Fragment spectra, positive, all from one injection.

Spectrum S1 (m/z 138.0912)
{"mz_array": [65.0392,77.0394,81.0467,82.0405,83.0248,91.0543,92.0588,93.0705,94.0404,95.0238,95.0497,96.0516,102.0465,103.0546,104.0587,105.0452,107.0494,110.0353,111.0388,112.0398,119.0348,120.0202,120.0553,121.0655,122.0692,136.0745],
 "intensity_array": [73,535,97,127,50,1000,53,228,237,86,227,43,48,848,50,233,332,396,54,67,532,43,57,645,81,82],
 "annotation": ["C5H5+ (C3H7NO lost)","C6H5+ (C2H7NO lost)","","","","C7H7+ (CH5NO lost)","","C7H9+ (CH3NO lost)","","","C6H7O+ (C2H5N lost)","","","C8H7+ (H2O + NH3 lost)","","","C7H7O+ (CH5N lost)","","","","","","","C8H9O+ (NH3 lost)","",""]}
ID: The ion is C8H12NO+. Class: Benzene and substituted derivatives. Confidence 1.00. It comes off at 18 s.

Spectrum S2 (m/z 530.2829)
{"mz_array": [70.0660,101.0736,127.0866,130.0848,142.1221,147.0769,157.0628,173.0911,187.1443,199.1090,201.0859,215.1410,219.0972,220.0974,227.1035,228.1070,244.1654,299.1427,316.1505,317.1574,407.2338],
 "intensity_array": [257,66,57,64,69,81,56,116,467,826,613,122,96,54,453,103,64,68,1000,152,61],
 "annotation": ["C4H8N+","","C6H11N2O+","","C8H16NO+","C5H11N2O3+","","","C9H19N2O2+","C9H15N2O3+","C6H11N5O3+•","","C8H15N2O5+","C12H14NO3+","C10H15N2O4+","","C11H22N3O3+","","C13H22N3O6+","C13H23N3O6+•",""]}
ID: Likely formula C23H39N5O9 ([M+H]+, ion C23H40N5O9+). Confidence 0.96. It comes off at 153 s.
Structure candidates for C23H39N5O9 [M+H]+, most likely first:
CCC(C)C(NC(=O)C(N)C(C)O)C(=O)N1CCCC1C(=O)NC(CCC(=O)O)C(=O)NC(C)C(=O)O (in silico) 10%
something else 90%

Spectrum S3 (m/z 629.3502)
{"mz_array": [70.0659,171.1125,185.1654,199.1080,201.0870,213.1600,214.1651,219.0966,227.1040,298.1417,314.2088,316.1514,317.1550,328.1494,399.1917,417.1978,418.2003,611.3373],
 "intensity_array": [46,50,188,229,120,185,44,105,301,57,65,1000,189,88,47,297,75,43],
 "annotation": ["C4H8N+","C8H15N2O2+","C10H21N2O+","C9H15N2O3+","C8H13N2O4+","C11H21N2O2+","","","C11H11N6+","","C15H28N3O4+","C13H22N3O6+","","","","C17H29N4O8+","",""]}
ID: Likely formula C28H48N6O10 ([M+H]+, ion C28H49N6O10+). Class: Polypeptides. Confidence 0.97. It comes off at 167 s.

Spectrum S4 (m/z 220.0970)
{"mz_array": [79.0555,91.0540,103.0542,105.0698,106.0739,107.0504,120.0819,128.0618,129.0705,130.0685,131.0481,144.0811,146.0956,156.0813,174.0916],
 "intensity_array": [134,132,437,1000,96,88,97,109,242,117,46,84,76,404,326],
 "annotation": ["","C7H7+","C8H7+","C8H9+","","","C8H10N+","C10H8+•","C10H9+ (C2H5NO3 lost)","","","C10H10N+ (C2H4O3 lost)","","C11H10N+ (CH2O2 + H2O lost)","C11H12NO+ (CH2O2 lost)"]}
ID: The ion is C12H14NO3+. Class: Carboxylic acids and derivatives. Confidence 0.99. It comes off at 186 s.

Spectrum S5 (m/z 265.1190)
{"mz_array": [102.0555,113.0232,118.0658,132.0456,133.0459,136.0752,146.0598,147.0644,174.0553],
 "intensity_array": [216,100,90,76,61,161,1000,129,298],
 "annotation": ["C4H8NO2+","C5H5O3+","C8H8N+","C8H6NO+","","C8H10NO+","C9H8NO+","","C10H8NO2+ (C3H9NO2 lost)"]}
ID: Likely formula C13H16N2O4 ([M+H]+, ion C13H17N2O4+). Confidence 0.94. It comes off at 204 s.
Structure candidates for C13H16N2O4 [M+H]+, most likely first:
methyl 2-acetamido-4-(2-aminophenyl)-4-oxobutanoate, COC(=O)C(CC(=O)c1ccccc1N)NC(C)=O (in silico) 19%
something else 81%

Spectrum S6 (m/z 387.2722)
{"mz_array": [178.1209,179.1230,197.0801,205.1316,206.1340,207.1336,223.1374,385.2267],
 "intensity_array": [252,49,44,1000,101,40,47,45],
 "annotation": ["C9H17NNaO+","","","C10H18N2NaO+","","","",""]}
ID: The ion is C20H36N4NaO2+. Confidence 0.98. It comes off at 218 s.

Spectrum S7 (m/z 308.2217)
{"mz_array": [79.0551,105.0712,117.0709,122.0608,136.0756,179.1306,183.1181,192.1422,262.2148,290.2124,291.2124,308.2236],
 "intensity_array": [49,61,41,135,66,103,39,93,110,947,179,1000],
 "annotation": ["C6H7+","","C9H9+","C7H8NO+","C8H10NO+","C11H17NO+•","","","","C18H28NO2+ (H2O lost)","","precursor"]}
ID: Likely formula C18H29NO3 ([M+H]+, ion C18H30NO3+). Confidence 0.96. It comes off at 250 s.
Structure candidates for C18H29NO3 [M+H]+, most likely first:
1-hydroxy-12-(5-hydroxy-6-methylpyridin-2-yl)dodecan-6-one, Cc1nc(CCCCCCC(=O)CCCCCO)ccc1O 6%
12-(4-hydroxyanilino)dodecanoic acid, O=C(O)CCCCCCCCCCCNc1ccc(O)cc1 4%
O=C(O)CC1(CN2CC3(CCCCC3)CC2=O)CCCCC1 3%
something else 87%

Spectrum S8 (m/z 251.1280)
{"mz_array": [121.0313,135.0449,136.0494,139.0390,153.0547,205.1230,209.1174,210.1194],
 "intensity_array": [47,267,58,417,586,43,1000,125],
 "annotation": ["","C8H7O2+","","C7H7O3+","C8H9O3+ (C6H10O lost)","C13H17O2+ (CH2O2 lost)","C12H17O3+ (C2H2O lost)",""]}
ID: Likely formula C14H18O4 ([M+H]+, ion C14H19O4+). Confidence 0.79. It comes off at 326 s.

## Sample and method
Organism: Acinonyx jubatus
Instrument: maXis
Extract: 50% methanol
Treatment: beef-only diet
Material: feces
Method: C18 UHPLC, maXis Q-TOF, positive mode
Study: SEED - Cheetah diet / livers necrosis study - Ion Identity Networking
Keywords: cheetah, liver, diet, food, fecal
Repository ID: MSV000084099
